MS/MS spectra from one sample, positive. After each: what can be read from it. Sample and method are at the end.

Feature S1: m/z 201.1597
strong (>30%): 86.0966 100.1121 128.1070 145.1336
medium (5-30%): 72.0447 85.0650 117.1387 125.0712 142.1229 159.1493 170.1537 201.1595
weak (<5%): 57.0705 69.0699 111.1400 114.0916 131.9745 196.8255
C10H20N2O2, [M+H]+: CCC(=O)NCCCCCNC(C)=O or an isomer (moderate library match). Elutes at 70 s.
Annotated peaks: 201.1595: precursor | 159.1493: C8H19N2O+ (loss of C2H2O) | 145.1336: C7H17N2O+ (loss of C3H4O) | 142.1229: C8H16NO+ (loss of C2H5NO) | 128.1070: C7H14NO+ (loss of C3H7NO) | 114.0916: C6H12NO+ (loss of C4H9NO) | 86.0966: C5H12N+ | 72.0447: C3H6NO+ | 69.0699: C5H9+

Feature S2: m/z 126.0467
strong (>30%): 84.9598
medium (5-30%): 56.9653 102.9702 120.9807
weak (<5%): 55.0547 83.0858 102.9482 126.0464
No confident match or formula. Elutes at 69 s.

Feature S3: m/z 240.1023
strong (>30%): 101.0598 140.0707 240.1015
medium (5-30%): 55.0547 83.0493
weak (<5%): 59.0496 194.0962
Tentative composition C15H14NO2+. Another ion of the same compound would help confirm this. Confidence 0.80. Elutes at 65 s.
Annotated peaks: 240.1015: precursor | 140.0707: C7H10NO2+ | 101.0598: C5H9O2+ | 83.0493: C5H7O+ | 55.0547: C4H7+

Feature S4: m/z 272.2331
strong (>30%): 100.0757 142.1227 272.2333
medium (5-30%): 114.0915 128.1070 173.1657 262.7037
Composition C14H30N3O2+; not identified further. Confidence 0.97. Elutes at 58 s.
Annotated peaks: 272.2333: precursor | 173.1657: C9H21N2O+ (loss of C5H9NO) | 142.1227: C8H16NO+ | 128.1070: C7H14NO+ | 114.0915: C6H12NO+ | 100.0757: C5H10NO+

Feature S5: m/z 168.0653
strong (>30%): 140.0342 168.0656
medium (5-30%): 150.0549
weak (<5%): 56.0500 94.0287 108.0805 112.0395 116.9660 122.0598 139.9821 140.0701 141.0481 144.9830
Composition C8H10NO3+; not identified further. Confidence 1.00. Elutes at 55 s.
Annotated peaks: 168.0656: precursor | 150.0549: C8H8NO2+ (loss of H2O) | 140.0701: C7H10NO2+ (loss of CO) | 140.0342: C6H6NO3+ (loss of C2H4) | 122.0598: C7H8NO+ (loss of CH2O2) | 112.0395: C5H6NO2+ (loss of C3H4O) | 94.0287: C5H4NO+ (loss of C3H6O2)

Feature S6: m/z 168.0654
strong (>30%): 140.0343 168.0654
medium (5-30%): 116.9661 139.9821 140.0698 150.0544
Composition C8H10NO3+; not identified further. Confidence 1.00. Elutes at 78 s.
Annotated peaks: 168.0654: precursor | 150.0544: C8H8NO2+ (loss of H2O) | 140.0698: C7H10NO2+ (loss of CO) | 140.0343: C6H6NO3+ (loss of C2H4)

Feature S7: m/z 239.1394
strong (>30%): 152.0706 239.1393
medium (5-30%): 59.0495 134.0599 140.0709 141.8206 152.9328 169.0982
Likely formula C12H18N2O3 ([M+H]+, ion C12H19N2O3+). Likely class: Pyridines and derivatives. Confidence 0.97. Elutes at 79 s.
Annotated peaks: 239.1393: precursor | 169.0982: C8H13N2O2+ (loss of C4H6O) | 152.0706: C8H10NO2+ (loss of C4H9NO) | 140.0709: C7H10NO2+ (loss of C5H9NO) | 134.0599: C8H8NO+ | 59.0495: C3H7O+
Structure candidates for C12H18N2O3 [M+H]+, most likely first: CCCC(=O)NCc1c(CO)cnc(C)c1O (in silico) (7%) | Cc1ncc(CO)c(CNC(=O)C(C)C)c1O (5%) | other (88%)

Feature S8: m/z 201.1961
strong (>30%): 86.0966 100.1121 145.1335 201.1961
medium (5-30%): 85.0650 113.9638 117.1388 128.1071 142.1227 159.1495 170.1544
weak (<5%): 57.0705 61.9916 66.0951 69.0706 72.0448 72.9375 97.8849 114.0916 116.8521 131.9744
Likely formula C11H24N2O ([M+H]+, ion C11H25N2O+). Confidence 0.99. Elutes at 67 s.
Annotated peaks: 201.1961: precursor | 170.1544: C10H20NO+ (loss of CH5N) | 159.1495: C8H19N2O+ (loss of C3H6) | 145.1335: C7H17N2O+ (loss of C4H8) | 142.1227: C8H16NO+ (loss of C3H9N) | 128.1071: C7H14NO+ (loss of C4H11N) | 117.1388: C6H17N2+ (loss of C5H8O) | 114.0916: C6H12NO+ (loss of C5H13N) | 100.1121: C6H14N+ | 86.0966: C5H12N+ | 85.0650: C5H9O+ | 72.0448: C3H6NO+ | 69.0706: C5H9+ | 57.0705: C4H9+
Structure candidates for C11H24N2O [M+H]+, most likely first: CCCCC(=O)NCCCCCNC (in silico) (12%) | 3-methyl-N-[5-(methylamino)pentyl]butanamide, CNCCCCCNC(=O)CC(C)C (7%) | other (81%)

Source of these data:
Source given for the study: environmental samples
MS platform: Q Exactive
Study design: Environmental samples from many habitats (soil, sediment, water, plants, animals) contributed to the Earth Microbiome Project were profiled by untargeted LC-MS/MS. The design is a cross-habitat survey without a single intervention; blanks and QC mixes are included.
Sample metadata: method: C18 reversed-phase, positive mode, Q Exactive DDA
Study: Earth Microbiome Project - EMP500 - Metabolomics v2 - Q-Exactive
